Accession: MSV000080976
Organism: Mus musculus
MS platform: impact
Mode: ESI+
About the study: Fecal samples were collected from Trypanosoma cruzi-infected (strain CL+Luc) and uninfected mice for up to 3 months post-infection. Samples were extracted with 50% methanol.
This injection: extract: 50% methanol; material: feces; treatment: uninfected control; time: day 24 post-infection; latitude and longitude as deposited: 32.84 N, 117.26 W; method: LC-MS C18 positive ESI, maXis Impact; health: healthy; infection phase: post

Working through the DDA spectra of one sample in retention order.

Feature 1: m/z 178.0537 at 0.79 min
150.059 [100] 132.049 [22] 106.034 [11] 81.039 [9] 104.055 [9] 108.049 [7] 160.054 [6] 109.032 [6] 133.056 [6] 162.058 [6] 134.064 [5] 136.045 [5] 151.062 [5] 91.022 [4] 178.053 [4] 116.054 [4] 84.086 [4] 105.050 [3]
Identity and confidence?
Ion formula C6H12NO3S+; adduct and structure open. Confidence 0.92.
Peaks:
91.022 C3H7OS+ loss of C3H5NO2
108.049 C3H10NOS+ loss of C3H2O2
109.032 C3H9O2S+ loss of C3H3NO
132.049 C5H10NOS+ loss of CH2O2
134.064 C5H12NOS+ loss of CO2
136.045 C4H10NO2S+ loss of C2H2O
150.059 C5H12NO2S+ loss of CO
178.053 C6H12NO3S+ precursor

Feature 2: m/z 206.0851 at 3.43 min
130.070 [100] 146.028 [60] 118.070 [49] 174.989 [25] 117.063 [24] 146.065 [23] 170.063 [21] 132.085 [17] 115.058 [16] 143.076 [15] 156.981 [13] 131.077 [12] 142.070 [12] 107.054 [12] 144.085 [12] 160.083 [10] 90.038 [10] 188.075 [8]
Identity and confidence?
Formula C8H15NO3S ([M+H]+), rings plus double bonds: 2. No structure assigned.
Peaks:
90.038 C3H8NS+
107.054 C4H11OS+ loss of C4H5NO2
115.058 C6H11S+ loss of C2H5NO3
118.070 C5H12NS+ loss of C3H4O3
130.070 C6H12NS+ loss of C2H4O3
132.085 C6H14NS+ loss of C2H2O3
142.070 C7H12NS+ loss of CH2O2 + H2O
144.085 C7H14NS+ loss of CH2O3
146.028 C5H8NO2S+ loss of C3H8O
146.065 C6H12NOS+ loss of C2H4O2
170.063 C8H12NOS+ loss of 2 H2O
188.075 C8H14NO2S+ loss of H2O

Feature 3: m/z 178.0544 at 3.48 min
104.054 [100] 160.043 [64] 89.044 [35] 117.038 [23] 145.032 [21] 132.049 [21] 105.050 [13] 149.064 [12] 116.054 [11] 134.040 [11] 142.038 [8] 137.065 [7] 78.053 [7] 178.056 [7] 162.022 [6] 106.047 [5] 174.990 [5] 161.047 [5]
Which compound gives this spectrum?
Likely formula C6H11NO3S ([M+H]+, ion C6H12NO3S+). Confidence 0.71.
Peaks:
89.044 C4H9S+ loss of C2H3NO3
104.054 C4H10NS+ loss of C2H2O3
116.054 C5H10NS+ loss of CH2O3
117.038 C5H9OS+ loss of CH3NO2
132.049 C5H10NOS+ loss of CH2O2
160.043 C6H10NO2S+ loss of H2O
162.022 C5H8NO3S+ loss of CH4
178.056 C6H12NO3S+ precursor

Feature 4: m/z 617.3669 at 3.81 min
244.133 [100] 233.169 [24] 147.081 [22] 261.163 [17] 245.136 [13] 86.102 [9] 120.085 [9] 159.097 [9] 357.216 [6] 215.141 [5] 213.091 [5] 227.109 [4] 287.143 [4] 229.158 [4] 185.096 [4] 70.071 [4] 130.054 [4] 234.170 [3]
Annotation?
Likely formula C31H48N6O7 ([M+H]+, ion C31H49N6O7+). Likely class: Polypeptides. Confidence 0.95.
Peaks:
147.081 C10H11O+
215.141 C10H19N2O3+
227.109 C15H15O2+
261.163 C15H21N2O2+
357.216 C16H29N4O5+

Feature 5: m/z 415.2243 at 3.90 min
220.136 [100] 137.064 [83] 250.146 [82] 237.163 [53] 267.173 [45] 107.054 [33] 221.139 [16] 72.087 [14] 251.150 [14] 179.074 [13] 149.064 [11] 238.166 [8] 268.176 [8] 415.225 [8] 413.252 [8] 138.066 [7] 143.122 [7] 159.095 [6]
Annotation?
Likely formula C23H30N2O5 ([M+H]+, ion C23H31N2O5+). Confidence 0.97.
Ranked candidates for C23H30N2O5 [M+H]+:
COc1cc(CCC(=O)NCCCCNC(=O)CCc2ccc(O)cc2)ccc1O (in silico): 0.20
not listed: 0.80
Peaks:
220.136 C13H18NO2+
237.163 C13H21N2O2+
250.146 C14H20NO3+
267.173 C14H23N2O3+
415.225 C23H31N2O5+ precursor

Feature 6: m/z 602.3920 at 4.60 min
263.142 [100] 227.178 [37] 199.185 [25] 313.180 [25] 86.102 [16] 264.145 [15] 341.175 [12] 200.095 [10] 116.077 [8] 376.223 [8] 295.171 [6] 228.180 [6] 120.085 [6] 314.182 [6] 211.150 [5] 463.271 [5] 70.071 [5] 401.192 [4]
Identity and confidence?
Likely formula C32H51N5O6 ([M+H]+, ion C32H52N5O6+). Confidence 0.91.
Ranked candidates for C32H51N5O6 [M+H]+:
CCC(C)C(N)C(=O)NC(C(=O)NC(C(=O)N1CCCC1C(=O)NC(Cc1ccccc1)C(=O)O)C(C)CC)C(C)CC (in silico): 0.11
not listed: 0.89
Peaks:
200.095 C10H10N5+
211.150 C16H19+
227.178 C12H23N2O2+
295.171 C20H23O2+
